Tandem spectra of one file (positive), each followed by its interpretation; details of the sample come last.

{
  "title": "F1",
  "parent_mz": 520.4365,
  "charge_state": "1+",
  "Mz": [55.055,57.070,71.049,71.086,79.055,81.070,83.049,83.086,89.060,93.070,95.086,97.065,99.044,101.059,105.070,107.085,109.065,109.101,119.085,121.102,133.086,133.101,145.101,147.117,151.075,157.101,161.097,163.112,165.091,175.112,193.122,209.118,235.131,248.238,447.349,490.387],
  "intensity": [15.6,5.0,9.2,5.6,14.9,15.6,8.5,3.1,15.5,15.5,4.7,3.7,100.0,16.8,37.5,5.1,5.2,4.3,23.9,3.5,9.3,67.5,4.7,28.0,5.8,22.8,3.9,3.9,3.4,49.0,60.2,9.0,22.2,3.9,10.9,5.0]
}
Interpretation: The ion is best explained as C32H58NO4+. Eluted at 389 s.

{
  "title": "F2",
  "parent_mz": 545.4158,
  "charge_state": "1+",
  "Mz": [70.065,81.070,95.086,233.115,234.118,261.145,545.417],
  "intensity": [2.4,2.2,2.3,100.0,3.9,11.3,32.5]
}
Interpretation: Unknown. Eluted at 397 s.

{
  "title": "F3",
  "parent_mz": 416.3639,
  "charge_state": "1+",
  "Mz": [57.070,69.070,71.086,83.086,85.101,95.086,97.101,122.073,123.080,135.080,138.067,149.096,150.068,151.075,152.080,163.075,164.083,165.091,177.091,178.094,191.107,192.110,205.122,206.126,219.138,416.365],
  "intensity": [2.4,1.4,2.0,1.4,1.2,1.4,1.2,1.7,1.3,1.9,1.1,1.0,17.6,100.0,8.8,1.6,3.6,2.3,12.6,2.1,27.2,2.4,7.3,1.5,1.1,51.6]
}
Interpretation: Unknown. Eluted at 409 s.

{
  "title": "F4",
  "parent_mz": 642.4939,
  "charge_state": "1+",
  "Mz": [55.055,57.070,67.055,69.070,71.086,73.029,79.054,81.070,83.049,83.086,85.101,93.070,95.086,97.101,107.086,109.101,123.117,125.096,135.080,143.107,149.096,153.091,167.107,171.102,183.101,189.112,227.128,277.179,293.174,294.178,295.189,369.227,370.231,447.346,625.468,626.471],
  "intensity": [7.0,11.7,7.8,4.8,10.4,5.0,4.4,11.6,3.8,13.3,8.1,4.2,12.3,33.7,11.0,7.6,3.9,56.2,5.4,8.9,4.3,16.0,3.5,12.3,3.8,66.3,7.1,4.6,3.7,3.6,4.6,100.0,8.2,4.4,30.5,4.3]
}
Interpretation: C36H68NO8+; most likely C36H64O8 as [M+NH4]+. No structure assigned. Another ion of the same compound would help confirm this. Eluted at 410 s.

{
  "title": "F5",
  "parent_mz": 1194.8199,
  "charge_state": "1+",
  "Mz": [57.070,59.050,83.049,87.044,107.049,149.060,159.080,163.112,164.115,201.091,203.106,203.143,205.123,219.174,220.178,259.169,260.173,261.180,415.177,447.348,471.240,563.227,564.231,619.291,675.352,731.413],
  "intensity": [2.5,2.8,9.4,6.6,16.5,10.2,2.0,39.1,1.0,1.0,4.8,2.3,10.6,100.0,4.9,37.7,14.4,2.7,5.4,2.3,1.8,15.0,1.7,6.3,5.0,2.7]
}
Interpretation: Antioxidant 1010, CC(C)(C)c1cc(CCC(=O)OCC(COC(=O)CCc2cc(C(C)(C)C)c(O)c(C(C)(C)C)c2)(COC(=O)CCc2cc(C(C)(C)C)c(O)c(C(C)(C)C)c2)COC(=O)CCc2cc(C(C)(C)C)c(O)c(C(C)(C)C)c2)cc(C(C)(C)C)c1O; C73H108O12, [M+NH4]+. No standard was run. Eluted at 411 s.
Structure candidates for C73H108O12 [M+NH4]+, most likely first: Antioxidant 1010, CC(C)(C)c1cc(CCC(=O)OCC(COC(=O)CCc2cc(C(C)(C)C)c(O)c(C(C)(C)C)c2)(COC(=O)CCc2cc(C(C)(C)C)c(O)c(C(C)(C)C)c2)COC(=O)CCc2cc(C(C)(C)C)c(O)c(C(C)(C)C)c2)cc(C(C)(C)C)c1O: 91% | something else: 9%

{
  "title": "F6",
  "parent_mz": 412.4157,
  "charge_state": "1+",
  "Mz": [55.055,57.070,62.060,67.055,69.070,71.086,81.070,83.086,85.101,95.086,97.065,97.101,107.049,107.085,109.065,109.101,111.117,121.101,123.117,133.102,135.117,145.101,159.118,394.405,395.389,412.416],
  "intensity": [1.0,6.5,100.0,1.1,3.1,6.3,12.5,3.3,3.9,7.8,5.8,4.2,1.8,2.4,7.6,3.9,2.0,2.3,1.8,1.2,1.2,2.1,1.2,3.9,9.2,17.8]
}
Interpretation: N-acylethanolamine; NAE 24:0; C26H53NO2; [M+H]+. Eluted at 419 s.

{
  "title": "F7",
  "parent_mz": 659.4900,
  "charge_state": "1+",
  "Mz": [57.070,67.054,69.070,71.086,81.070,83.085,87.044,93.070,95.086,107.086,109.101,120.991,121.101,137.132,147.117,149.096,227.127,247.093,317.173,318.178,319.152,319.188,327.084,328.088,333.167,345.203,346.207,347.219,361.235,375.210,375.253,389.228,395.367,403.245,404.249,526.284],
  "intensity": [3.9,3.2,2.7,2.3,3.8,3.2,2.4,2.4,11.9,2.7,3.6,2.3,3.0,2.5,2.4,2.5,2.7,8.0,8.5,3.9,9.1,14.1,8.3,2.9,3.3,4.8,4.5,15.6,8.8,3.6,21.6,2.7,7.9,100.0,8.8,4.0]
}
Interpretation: Unassigned. Eluted at 436 s.

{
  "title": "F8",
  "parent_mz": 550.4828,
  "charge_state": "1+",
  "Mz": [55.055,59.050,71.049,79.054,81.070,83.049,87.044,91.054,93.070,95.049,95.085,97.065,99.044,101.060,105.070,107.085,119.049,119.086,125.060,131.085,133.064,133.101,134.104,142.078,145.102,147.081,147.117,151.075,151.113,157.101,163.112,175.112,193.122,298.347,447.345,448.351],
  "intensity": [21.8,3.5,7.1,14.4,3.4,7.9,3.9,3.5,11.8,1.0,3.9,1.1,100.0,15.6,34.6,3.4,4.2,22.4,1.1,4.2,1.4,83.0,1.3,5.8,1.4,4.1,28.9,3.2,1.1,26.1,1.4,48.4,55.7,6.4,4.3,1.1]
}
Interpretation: Level 4: C34H64NO4+. Eluted at 455 s.

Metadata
Source: Homo sapiens
Instrument: Q Exactive
Run details: clinical group: healthy; material: feces; method: C18 positive ESI, Q Exactive; extract: ethanol-water (9:1)
Dataset: Amerindians UrbanizationGradient
Keywords: feces, urine, skin, urban
